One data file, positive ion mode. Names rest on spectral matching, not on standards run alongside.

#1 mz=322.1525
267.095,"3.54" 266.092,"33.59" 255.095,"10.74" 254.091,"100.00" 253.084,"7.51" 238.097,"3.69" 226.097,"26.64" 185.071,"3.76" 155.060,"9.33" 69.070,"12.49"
The ion is C19H20N3O2+. Class: Indoles and derivatives. May be an in-source fragment. Retention 538 s.
Peak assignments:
  69.070 C5H9+
  155.060 C10H7N2+
  226.097 C13H12N3O+
  254.091 C14H12N3O2+
  266.092 C15H12N3O2+

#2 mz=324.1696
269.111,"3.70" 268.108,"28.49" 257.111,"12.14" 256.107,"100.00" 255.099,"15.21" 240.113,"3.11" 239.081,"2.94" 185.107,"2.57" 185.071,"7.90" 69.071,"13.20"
neoechinulin A, C19H21N3O2, [M+H]+, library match (level 2). SMILES c12ccccc1c(C=C1NC(=O)C(C)NC1=O)c(C(C)(C)C=C)[nH]2 Alternative with the same formula: C=CC(C)(C)c1[nH]c2ccccc2c1Cc1[nH]c(=O)c(C)nc1O. (Carboxylic acids and derivatives). Retention 521 s.
Peak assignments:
  69.071 C5H9+
  185.071 C11H9N2O+
  185.107 C12H13N2+
  239.081 C14H11N2O2+
  240.113 C14H14N3O+
  256.107 C14H14N3O2+
  268.108 C15H14N3O2+

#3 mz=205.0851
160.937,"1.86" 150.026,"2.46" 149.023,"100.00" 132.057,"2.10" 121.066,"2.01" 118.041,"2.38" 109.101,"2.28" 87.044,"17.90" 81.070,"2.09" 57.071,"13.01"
The ion is C12H13O3+. Retention 529 s.
Peak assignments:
  57.071 C4H9+
  87.044 C4H7O2+
  149.023 C8H5O3+

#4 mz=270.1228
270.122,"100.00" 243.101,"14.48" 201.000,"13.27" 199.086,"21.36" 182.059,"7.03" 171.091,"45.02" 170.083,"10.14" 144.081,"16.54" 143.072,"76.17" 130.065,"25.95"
Likely formula C15H15N3O2 ([M+H]+, ion C15H16N3O2+). Retention 498 s.
Candidates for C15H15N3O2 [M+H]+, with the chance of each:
  CC1NC(=O)C2Cc3c([nH]c4ccccc34)CN2C1=O (24%)
  not listed (76%)
Peak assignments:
  130.065 C9H8N+
  143.072 C10H9N+•
  144.081 C10H10N+
  170.083 C11H10N2+•
  171.091 C11H11N2+
  182.059 C12H8NO+
  199.086 C12H11N2O+
  243.101 C13H13N3O2+•
  270.122 C15H16N3O2+ (precursor)

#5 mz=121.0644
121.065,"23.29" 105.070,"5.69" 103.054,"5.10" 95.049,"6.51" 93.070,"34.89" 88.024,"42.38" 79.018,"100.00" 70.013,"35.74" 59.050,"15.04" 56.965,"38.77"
The ion is C8H9O+. Retention 483 s.
Peak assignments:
  79.018 C5H3O+
  93.070 C7H9+
  95.049 C6H7O+
  103.054 C8H7+
  121.065 C8H9O+ (precursor)

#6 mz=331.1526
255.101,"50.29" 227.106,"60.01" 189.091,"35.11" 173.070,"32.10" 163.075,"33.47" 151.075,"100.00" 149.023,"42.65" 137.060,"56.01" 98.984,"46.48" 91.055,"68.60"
Likely formula C19H22O5 ([M+H]+, ion C19H23O5+). Retention 486 s.
Peak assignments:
  91.055 C7H7+
  137.060 C8H9O2+
  149.023 C8H5O3+
  151.075 C9H11O2+
  163.075 C10H11O2+
  189.091 C12H13O2+
  227.106 C15H15O2+
  255.101 C16H15O3+

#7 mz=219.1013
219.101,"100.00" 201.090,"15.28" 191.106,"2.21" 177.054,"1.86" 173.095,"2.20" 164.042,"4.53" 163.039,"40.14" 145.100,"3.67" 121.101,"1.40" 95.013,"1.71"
The ion is C13H15O3+. Retention 532 s.
Peak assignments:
  95.013 C5H3O2+
  163.039 C9H7O3+
  173.095 C12H13O+
  177.054 C10H9O3+
  191.106 C12H15O2+
  201.090 C13H13O2+
  219.101 C13H15O3+ (precursor)

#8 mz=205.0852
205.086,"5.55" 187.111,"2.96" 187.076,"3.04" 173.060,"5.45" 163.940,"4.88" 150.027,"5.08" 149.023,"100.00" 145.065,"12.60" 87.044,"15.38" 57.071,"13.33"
The ion is C12H13O3+. Retention 501 s.
Peak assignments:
  57.071 C4H9+
  87.044 C4H7O2+
  145.065 C10H9O+
  149.023 C8H5O3+
  173.060 C11H9O2+
  205.086 C12H13O3+ (precursor)

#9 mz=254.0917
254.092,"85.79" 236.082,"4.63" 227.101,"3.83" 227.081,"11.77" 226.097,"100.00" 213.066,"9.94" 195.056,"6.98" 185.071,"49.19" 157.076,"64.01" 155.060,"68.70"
The ion is C14H12N3O2+. Retention 501 s.
Peak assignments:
  155.060 C10H7N2+
  157.076 C10H9N2+
  185.071 C11H9N2O+
  195.056 C12H7N2O+
  213.066 C12H9N2O2+
  226.097 C13H12N3O+
  227.081 C13H11N2O2+
  236.082 C14H10N3O+
  254.092 C14H12N3O2+ (precursor)

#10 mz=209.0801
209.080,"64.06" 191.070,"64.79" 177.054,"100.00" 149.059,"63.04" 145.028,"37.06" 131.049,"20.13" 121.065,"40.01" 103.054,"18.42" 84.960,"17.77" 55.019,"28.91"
C11H12O4, [M+H]+: Sinapaldehyde or an isomer (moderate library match). COc1cc(C=CC=O)cc(OC)c1O. Belongs to Phenols. Retention 487 s.
Peak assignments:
  55.019 C3H3O+
  103.054 C8H7+
  121.065 C8H9O+
  131.049 C9H7O+
  145.028 C9H5O2+
  149.059 C9H9O2+
  177.054 C10H9O3+
  191.070 C11H11O3+
  209.080 C11H13O4+ (precursor)

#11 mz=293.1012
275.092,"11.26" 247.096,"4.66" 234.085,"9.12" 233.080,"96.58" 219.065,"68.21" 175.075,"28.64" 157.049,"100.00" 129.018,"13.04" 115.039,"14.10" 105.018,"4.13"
Likely formula C15H16O6 ([M+H]+, ion C15H17O6+). Retention 505 s.
Peak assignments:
  105.018 C3H5O4+
  115.039 C5H7O3+
  129.018 C5H5O4+
  157.049 C7H9O4+
  175.075 C11H11O2+
  219.065 C12H11O4+
  233.080 C13H13O4+
  247.096 C14H15O4+
  275.092 C15H15O5+

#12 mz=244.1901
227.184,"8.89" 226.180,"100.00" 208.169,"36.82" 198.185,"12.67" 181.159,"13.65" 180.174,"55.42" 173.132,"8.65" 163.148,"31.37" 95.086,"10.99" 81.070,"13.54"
Likely formula C13H25NO3 ([M+H]+, ion C13H26NO3+). Class: Fatty Acyls. Retention 507 s.
Candidates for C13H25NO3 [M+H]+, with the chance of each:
  13-amino-13-oxotridecanoic acid, NC(=O)CCCCCCCCCCCC(=O)O (in silico) (21%)
  not listed (79%)
Peak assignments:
  81.070 C6H9+
  95.086 C7H11+
  163.148 C12H19+
  173.132 C13H17+
  180.174 C12H22N+
  181.159 C12H21O+
  198.185 C12H24NO+
  208.169 C13H22NO+
  226.180 C13H24NO2+

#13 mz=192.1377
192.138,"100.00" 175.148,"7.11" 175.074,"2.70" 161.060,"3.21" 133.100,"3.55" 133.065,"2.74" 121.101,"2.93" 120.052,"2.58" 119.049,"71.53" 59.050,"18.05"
The ion is C12H18NO+. Class: Benzene and substituted derivatives. Retention 522 s.
Peak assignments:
  59.050 C3H7O+
  119.049 C8H7O+
  121.101 C9H13+
  133.100 C10H13+
  192.138 C12H18NO+ (precursor)

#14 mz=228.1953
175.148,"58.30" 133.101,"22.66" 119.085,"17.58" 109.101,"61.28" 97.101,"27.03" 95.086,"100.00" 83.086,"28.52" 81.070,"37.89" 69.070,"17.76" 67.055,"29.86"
The ion is C13H26NO2+. Class: Fatty Acyls. Retention 526 s.
Peak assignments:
  67.055 C5H7+
  69.070 C5H9+
  81.070 C6H9+
  83.086 C6H11+
  95.086 C7H11+
  97.101 C7H13+
  109.101 C8H13+
  119.085 C9H11+
  133.101 C10H13+
  175.148 C13H19+

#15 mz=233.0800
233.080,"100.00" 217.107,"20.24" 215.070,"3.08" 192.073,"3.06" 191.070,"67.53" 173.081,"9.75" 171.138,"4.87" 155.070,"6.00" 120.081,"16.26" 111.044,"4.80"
Formula only (level 4): ion C13H13O4+; adduct uncertain. Retention 498 s.
Peak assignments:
  111.044 C6H7O2+
  191.070 C11H11O3+
  215.070 C13H11O3+
  233.080 C13H13O4+ (precursor)

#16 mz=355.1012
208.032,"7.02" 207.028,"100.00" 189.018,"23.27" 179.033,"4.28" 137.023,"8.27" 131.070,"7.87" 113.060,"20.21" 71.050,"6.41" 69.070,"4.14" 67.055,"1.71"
Likely formula C16H18O9 ([M+H]+, ion C16H19O9+). Retention 482 s.
Peak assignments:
  69.070 C5H9+
  71.050 C4H7O+
  113.060 C6H9O2+
  131.070 C6H11O3+
  137.023 C7H5O3+
  179.033 C9H7O4+
  207.028 C10H7O5+

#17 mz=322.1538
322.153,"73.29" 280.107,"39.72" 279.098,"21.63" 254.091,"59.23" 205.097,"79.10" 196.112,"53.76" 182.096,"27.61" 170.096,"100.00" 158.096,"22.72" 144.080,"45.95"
The ion is C19H20N3O2+. Retention 500 s.
Peak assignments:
  144.080 C10H10N+
  158.096 C11H12N+
  170.096 C12H12N+
  182.096 C13H12N+
  196.112 C14H14N+
  205.097 C11H13N2O2+
  254.091 C14H12N3O2+
  280.107 C16H14N3O2+
  322.153 C19H20N3O2+ (precursor)

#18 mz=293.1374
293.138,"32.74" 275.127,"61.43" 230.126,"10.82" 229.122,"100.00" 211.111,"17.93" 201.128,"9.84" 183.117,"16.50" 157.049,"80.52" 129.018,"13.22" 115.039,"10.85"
Likely formula C16H20O5 ([M+H]+, ion C16H21O5+). Retention 484 s.
Candidates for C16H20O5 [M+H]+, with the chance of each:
  CC12CCCC3(C)C1C(C=C1COC(=O)CC13O)OC2=O (8%)
  CC1(C(=O)O)CCCC2(C)C3=CC(=O)OCC34OC4CC12 (4%)
  Botryosphaerin F, CC12CCCC3(C)C4=CC(=O)OCC4C(O)C(OC1=O)C23 (3%)
  not listed (85%)
Peak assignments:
  115.039 C5H7O3+
  129.018 C5H5O4+
  157.049 C7H9O4+
  183.117 C14H15+
  201.128 C14H17O+
  211.111 C15H15O+
  229.122 C15H17O2+
  275.127 C16H19O4+
  293.138 C16H21O5+ (precursor)

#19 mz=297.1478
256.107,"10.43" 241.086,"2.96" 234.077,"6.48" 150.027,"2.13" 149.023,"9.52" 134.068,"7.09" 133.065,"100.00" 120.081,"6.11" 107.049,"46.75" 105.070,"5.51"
The ion is C19H21O3+. Retention 502 s.
Peak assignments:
  105.070 C8H9+
  107.049 C7H7O+
  133.065 C9H9O+
  149.023 C8H5O3+

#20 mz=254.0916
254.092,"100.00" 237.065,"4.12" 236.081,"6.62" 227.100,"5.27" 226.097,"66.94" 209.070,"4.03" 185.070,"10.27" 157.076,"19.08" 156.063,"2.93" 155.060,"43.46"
The ion is C14H12N3O2+. May be an in-source fragment. Retention 527 s.
Peak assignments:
  155.060 C10H7N2+
  157.076 C10H9N2+
  185.070 C11H9N2O+
  209.070 C13H9N2O+
  226.097 C13H12N3O+
  236.081 C14H10N3O+
  237.065 C14H9N2O2+
  254.092 C14H12N3O2+ (precursor)

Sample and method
The study covers: Bacteria, Fungi
Mass spectrometer: Q Exactive Plus
Preparation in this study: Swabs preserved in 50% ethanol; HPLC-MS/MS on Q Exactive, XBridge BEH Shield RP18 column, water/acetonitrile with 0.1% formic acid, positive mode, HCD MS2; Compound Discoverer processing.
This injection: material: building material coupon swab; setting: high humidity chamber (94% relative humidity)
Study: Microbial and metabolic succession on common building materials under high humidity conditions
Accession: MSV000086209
